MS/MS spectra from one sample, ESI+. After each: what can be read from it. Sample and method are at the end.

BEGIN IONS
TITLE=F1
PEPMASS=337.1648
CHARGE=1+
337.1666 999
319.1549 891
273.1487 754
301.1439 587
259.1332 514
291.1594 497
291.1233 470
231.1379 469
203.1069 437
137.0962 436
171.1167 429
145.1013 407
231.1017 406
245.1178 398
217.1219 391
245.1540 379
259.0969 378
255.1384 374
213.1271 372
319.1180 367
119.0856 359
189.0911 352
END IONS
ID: Fragment formulas: 319.1549 C18H23O5+, 273.1487 C17H21O3+. Likely formula C18H24O6 ([M+H]+, ion C18H25O6+). Retention 343 s.

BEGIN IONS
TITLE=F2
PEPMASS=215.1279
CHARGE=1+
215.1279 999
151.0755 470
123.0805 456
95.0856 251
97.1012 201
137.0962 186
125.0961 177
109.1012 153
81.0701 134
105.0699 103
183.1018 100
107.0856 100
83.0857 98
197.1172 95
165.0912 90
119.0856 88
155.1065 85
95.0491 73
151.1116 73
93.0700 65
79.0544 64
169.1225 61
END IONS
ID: Assigned ions: 151.0755 C9H11O2+, 137.0962 C9H13O+, 125.0961 C8H13O+, 123.0805 C8H11O+, 97.1012 C7H13+, 95.0856 C7H11+. Ion formula C11H19O4+; adduct and structure open. Retention 363 s.

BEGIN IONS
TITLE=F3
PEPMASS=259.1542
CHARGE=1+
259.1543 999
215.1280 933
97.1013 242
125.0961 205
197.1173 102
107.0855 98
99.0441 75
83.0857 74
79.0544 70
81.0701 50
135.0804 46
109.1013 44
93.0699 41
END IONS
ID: Ion formula C13H23O5+; adduct and structure open. Retention 348 s.

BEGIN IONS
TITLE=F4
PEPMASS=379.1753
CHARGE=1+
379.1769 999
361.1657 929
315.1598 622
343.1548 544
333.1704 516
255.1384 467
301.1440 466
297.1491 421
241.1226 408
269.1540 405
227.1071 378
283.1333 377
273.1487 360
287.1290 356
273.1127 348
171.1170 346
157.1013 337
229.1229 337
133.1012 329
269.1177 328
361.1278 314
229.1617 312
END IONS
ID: Fragments: 361.1657 C20H25O6+, 315.1598 C19H23O4+. Likely formula C20H26O7 ([M+H]+, ion C20H27O7+). Retention 352 s.

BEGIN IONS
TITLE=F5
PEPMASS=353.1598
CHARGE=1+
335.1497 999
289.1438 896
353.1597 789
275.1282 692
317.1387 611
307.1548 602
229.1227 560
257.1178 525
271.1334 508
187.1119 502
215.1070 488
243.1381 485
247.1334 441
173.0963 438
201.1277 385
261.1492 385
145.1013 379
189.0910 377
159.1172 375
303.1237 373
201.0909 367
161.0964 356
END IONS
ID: Fragments: 335.1497 C18H23O6+, 317.1387 C18H21O5+, 307.1548 C17H23O5+, 289.1438 C17H21O4+, 275.1282 C16H19O4+, 229.1227 C15H17O2+. Likely formula C18H24O7 ([M+H]+, ion C18H25O7+). Retention 353 s.

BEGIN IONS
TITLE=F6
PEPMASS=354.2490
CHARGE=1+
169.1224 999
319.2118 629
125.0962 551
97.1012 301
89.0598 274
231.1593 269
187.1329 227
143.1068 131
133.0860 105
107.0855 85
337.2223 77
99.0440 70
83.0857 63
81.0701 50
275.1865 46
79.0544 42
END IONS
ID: Likely formula C16H32O7 ([M+NH4]+, ion C16H36NO7+). Retention 355 s.

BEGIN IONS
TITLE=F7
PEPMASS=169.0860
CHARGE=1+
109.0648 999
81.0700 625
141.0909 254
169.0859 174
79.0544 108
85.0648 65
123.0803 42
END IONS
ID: Main product ions: 141.0909 C8H13O2+, 109.0648 C7H9O+, 81.0700 C6H9+, 79.0544 C6H7+. Ion formula C9H13O3+; adduct and structure open. Retention 345 s.

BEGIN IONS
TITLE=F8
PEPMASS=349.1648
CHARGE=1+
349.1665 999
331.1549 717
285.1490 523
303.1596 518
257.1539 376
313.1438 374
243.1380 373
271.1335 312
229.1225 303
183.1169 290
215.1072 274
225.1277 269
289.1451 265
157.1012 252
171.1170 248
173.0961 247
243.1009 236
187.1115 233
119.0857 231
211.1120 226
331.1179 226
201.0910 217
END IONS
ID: Ion formula C19H25O6+; adduct and structure open. Retention 360 s.

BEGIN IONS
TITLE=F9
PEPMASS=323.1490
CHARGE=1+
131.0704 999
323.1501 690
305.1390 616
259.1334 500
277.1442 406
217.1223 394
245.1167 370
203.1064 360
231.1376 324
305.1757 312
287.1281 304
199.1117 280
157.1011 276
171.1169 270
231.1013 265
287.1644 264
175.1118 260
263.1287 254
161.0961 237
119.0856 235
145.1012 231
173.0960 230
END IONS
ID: Ion formula C17H23O6+; adduct and structure open. Retention 339 s.

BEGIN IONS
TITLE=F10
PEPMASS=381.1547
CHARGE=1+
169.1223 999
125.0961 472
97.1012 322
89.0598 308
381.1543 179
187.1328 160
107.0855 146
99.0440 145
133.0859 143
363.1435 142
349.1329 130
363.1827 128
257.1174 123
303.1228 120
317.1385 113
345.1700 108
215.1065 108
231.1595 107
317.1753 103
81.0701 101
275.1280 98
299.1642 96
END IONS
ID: Likely formula C19H24O8 ([M+H]+, ion C19H25O8+). Retention 364 s.
Possible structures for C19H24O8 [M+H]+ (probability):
- Cedronolactone E, CC1C(O)C2=C3C(C)(CC4OC(=O)C(O)C1C34CO)C1OC(=O)CC1(C)O2, p=0.15
- Polyandrol, CC1=CC(=O)OC1C1(C)CC2OC(=O)C(O)C3C(C)C(O)C4(O)OCC23C14, p=0.04
- none of these, p=0.81

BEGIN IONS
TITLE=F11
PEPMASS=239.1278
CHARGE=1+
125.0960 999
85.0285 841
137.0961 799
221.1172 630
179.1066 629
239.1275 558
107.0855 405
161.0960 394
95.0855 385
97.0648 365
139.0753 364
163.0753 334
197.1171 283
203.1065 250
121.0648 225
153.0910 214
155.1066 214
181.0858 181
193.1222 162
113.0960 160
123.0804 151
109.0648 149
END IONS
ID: Likely formula C13H18O4 ([M+H]+, ion C13H19O4+). Retention 367 s.

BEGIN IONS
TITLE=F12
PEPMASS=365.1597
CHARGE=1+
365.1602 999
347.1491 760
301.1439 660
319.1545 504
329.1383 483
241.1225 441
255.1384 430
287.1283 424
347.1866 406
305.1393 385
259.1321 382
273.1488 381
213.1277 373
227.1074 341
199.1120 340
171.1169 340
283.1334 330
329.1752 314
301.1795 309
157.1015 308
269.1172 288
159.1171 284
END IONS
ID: Fragments: 347.1491 C19H23O6+, 301.1439 C18H21O4+. Ion formula C19H25O7+; adduct and structure open. Retention 366 s.

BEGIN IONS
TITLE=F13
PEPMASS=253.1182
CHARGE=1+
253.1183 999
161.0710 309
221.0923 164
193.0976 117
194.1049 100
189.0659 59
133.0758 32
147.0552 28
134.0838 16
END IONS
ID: Likely formula C12H16N2O4 ([M+H]+, ion C12H17N2O4+). Retention 338 s.
Possible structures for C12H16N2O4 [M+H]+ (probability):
- methyl 3-[5-(3-methoxy-3-oxopropyl)pyrazin-2-yl]propanoate, COC(=O)CCc1cnc(CCC(=O)OC)cn1, p=0.11
- none of these, p=0.89

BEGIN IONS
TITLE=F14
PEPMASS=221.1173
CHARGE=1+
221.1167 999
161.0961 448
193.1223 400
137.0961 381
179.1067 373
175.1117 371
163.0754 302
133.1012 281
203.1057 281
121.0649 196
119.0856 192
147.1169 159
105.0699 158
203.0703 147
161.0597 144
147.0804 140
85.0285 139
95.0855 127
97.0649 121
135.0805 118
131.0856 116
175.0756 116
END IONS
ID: Assigned ions: 193.1223 C12H17O2+, 161.0961 C11H13O+. Ion formula C13H17O3+; adduct and structure open. Retention 368 s.

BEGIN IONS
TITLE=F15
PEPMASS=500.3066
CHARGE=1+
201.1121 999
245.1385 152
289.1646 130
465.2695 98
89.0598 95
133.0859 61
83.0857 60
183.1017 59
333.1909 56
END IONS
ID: Fragment formulas: 245.1385 C12H21O5+, 201.1121 C10H17O4+. Likely formula C22H42O11 ([M+NH4]+, ion C22H46NO11+). Retention 360 s.

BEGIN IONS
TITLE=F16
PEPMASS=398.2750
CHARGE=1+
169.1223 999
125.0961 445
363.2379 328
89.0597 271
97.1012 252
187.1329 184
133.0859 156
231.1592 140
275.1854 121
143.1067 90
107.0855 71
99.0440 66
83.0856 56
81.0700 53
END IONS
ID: Likely formula C18H36O8 ([M+NH4]+, ion C18H40NO8+). Retention 363 s.

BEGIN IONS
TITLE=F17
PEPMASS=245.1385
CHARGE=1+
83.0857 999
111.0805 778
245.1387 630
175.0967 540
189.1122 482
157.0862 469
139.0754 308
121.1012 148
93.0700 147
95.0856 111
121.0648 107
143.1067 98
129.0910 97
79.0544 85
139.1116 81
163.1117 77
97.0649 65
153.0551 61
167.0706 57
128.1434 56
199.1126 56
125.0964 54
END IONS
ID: Likely formula C12H20O5 ([M+H]+, ion C12H21O5+). Retention 334 s.

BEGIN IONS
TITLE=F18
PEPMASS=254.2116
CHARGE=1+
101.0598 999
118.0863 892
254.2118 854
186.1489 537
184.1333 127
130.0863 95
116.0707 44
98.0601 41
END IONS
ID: Ion formula C15H28NO2+; adduct and structure open. Retention 355 s.

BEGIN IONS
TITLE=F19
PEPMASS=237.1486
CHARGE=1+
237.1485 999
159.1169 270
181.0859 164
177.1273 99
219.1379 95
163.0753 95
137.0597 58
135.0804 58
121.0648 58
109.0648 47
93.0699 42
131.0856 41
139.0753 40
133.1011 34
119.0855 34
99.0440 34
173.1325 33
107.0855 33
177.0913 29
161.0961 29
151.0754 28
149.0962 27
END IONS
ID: Likely formula C14H20O3 ([M+H]+, ion C14H21O3+). Retention 369 s.

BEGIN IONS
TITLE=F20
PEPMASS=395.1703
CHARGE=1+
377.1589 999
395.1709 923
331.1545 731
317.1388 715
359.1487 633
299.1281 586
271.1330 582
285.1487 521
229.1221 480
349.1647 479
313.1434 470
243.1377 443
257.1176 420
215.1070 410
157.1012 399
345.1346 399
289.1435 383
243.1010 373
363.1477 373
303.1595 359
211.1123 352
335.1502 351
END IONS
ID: Fragments: 377.1589 C20H25O7+, 359.1487 C20H23O6+, 331.1545 C19H23O5+, 317.1388 C18H21O5+. Likely formula C20H26O8 ([M+H]+, ion C20H27O8+). Retention 364 s.

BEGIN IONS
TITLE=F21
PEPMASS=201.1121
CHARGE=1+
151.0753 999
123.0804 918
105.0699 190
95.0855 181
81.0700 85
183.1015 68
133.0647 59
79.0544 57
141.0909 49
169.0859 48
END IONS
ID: Fragment formulas: 183.1015 C10H15O3+, 151.0753 C9H11O2+, 123.0804 C8H11O+, 105.0699 C8H9+, 95.0855 C7H11+, 81.0700 C6H9+. Ion formula C10H17O4+; adduct and structure open. May be an in-source fragment. Retention 345 s.

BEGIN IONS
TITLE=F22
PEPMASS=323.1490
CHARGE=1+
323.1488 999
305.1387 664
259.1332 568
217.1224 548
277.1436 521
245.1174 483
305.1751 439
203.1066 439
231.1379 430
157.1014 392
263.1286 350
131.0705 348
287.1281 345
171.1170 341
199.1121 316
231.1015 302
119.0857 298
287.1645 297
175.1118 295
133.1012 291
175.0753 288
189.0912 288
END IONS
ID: Likely formula C17H22O6 ([M+H]+, ion C17H23O6+). Retention 368 s.

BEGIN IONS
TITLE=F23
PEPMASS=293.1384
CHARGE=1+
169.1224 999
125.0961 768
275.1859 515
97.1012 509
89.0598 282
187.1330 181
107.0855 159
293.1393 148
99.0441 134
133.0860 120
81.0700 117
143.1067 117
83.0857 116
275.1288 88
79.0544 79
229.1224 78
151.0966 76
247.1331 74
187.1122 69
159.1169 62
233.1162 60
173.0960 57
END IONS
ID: Ion formula C16H21O5+; adduct and structure open. Retention 343 s.

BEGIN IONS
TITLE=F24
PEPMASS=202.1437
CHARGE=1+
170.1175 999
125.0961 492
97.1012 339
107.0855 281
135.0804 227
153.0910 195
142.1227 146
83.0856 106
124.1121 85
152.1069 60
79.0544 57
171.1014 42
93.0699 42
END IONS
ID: Ion formula C10H20NO3+; adduct and structure open. Likely class: Fatty Acyls. Retention 335 s.

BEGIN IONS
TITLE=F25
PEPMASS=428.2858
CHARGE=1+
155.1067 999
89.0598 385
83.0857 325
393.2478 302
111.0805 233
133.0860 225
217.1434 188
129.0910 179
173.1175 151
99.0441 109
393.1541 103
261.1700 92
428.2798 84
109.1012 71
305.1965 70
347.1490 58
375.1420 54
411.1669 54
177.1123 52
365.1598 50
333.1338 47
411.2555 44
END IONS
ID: Likely formula C19H38O9 ([M+NH4]+, ion C19H42NO9+). Retention 334 s.

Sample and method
Source given for the study: environmental samples
Instrument: Q Exactive
Sample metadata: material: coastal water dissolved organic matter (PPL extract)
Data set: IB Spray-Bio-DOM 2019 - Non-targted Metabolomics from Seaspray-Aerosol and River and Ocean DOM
